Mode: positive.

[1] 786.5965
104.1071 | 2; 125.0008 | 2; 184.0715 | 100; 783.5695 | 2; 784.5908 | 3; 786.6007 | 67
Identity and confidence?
phosphatidylcholine; PC 36:2; C44H84NO8P; [M+H]+. RT 299 s.
Fragment ions: 184.0715 = C5H15NO4P+; 786.6007 = C44H85NO8P+ (precursor)

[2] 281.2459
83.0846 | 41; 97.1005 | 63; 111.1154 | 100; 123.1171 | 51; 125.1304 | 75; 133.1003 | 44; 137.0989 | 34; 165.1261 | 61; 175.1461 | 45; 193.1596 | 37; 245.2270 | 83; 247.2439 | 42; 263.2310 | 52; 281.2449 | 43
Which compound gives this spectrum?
Composition C18H33O2+; not identified further. RT 315 s.
Fragment ions: 83.0846 = C6H11+; 97.1005 = C7H13+; 111.1154 = C8H15+; 123.1171 = C9H15+; 125.1304 = C9H17+; 133.1003 = C10H13+; 165.1261 = C11H17O+; 193.1596 = C13H21O+ (loss of C5H12O); 245.2270 = C18H29+ (loss of 2 H2O); 281.2449 = C18H33O2+ (precursor)

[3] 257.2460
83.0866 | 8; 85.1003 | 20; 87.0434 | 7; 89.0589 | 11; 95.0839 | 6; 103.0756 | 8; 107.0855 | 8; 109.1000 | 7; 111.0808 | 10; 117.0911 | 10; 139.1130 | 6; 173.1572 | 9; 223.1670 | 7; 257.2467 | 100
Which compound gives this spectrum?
Composition C16H33O2+; not identified further. Class: Fatty Acyls. RT 326 s.
Chance of each structure for C16H32O2 [M+H]+: Methyl pentadecanoate, CCCCCCCCCCCCCCC(=O)OC (25%); Palmitic acid, CCCCCCCCCCCCCCCC(=O)O (3%); other (72%)
Fragment ions: 83.0866 = C6H11+; 85.1003 = C6H13+; 87.0434 = C4H7O2+; 95.0839 = C7H11+; 103.0756 = C5H11O2+; 107.0855 = C8H11+; 109.1000 = C8H13+; 111.0808 = C7H11O+; 117.0911 = C6H13O2+; 257.2467 = C16H33O2+ (precursor)

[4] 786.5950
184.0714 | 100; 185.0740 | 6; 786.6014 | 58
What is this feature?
Composition C44H85NO8P+; not identified further. Class: Glycerophospholipids. RT 332 s.
Fragment ions: 184.0714 = C5H15NO4P+; 786.6014 = C44H85NO8P+ (precursor)

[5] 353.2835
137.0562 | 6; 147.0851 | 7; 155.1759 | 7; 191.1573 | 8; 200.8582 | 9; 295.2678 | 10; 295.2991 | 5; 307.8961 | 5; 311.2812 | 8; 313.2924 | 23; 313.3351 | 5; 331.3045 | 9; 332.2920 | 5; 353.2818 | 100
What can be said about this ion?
Unknown. RT 347 s.

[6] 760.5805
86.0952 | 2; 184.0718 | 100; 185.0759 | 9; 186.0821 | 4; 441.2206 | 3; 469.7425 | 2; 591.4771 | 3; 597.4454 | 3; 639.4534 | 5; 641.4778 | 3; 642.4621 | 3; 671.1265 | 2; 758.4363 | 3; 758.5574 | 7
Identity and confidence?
Lipid: PC 34:1 (C42H82NO8P, [M+H]+). RT 351 s.
Fragment ions: 184.0718 = C5H15NO4P+

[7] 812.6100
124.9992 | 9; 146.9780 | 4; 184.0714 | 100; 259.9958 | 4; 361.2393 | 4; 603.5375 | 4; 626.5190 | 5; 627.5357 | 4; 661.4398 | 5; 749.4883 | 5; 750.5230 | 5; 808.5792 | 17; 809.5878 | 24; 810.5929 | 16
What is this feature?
Likely formula C46H86NO8P ([M+H]+, ion C46H87NO8P+). Class: Glycerophospholipids. RT 352 s.
Fragment ions: 124.9992 = C2H6O4P+; 184.0714 = C5H15NO4P+; 259.9958 = C8H7NO7P+; 603.5375 = C39H71O4+; 626.5190 = C37H73NO4P+; 627.5357 = C41H71O4+

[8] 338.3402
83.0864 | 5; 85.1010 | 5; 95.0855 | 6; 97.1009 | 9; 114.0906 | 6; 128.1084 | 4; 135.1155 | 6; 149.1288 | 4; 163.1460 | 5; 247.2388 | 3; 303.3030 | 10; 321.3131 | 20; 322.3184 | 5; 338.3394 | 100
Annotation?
Likely formula C22H43NO ([M+H]+, ion C22H44NO+). Class: Fatty Acyls. RT 354 s.
Fragment ions: 83.0864 = C6H11+; 85.1010 = C6H13+; 95.0855 = C7H11+; 97.1009 = C7H13+; 114.0906 = C6H12NO+; 135.1155 = C10H15+; 163.1460 = C12H19+; 303.3030 = C22H39+ (loss of H2O + NH3); 321.3131 = C22H41O+ (loss of NH3); 338.3394 = C22H44NO+ (precursor)

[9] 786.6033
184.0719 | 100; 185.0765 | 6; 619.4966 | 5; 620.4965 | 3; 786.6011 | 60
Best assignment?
phosphatidylcholine; PC 36:2; C44H84NO8P; [M+H]+. Only the total of carbons and double bonds is known. RT 360 s.
Fragment ions: 184.0719 = C5H15NO4P+; 786.6011 = C44H85NO8P+ (precursor)

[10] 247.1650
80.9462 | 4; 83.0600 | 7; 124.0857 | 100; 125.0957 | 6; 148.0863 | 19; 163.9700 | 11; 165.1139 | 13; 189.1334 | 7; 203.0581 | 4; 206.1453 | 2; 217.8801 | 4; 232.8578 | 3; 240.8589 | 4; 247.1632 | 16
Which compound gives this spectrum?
Ion formula probably C12H19N6+. RT 408 s.
Fragment ions: 83.0600 = C4H7N2+; 124.0857 = C6H10N3+; 148.0863 = C8H10N3+ (loss of C4H9N3); 165.1139 = C8H13N4+ (loss of C4H6N2); 247.1632 = C12H19N6+ (precursor)

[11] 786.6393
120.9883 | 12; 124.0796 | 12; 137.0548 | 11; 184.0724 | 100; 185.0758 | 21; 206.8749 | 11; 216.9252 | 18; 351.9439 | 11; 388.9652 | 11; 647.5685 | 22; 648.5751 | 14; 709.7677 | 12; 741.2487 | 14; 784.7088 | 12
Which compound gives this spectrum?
Level 4: C45H89NO7P+. RT 415 s.
Fragment ions: 184.0724 = C5H15NO4P+; 647.5685 = C38H80O5P+

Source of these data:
Organism or sample type: Homo sapiens
Mass spectrometer: maXis
Study: DrugMetabolism
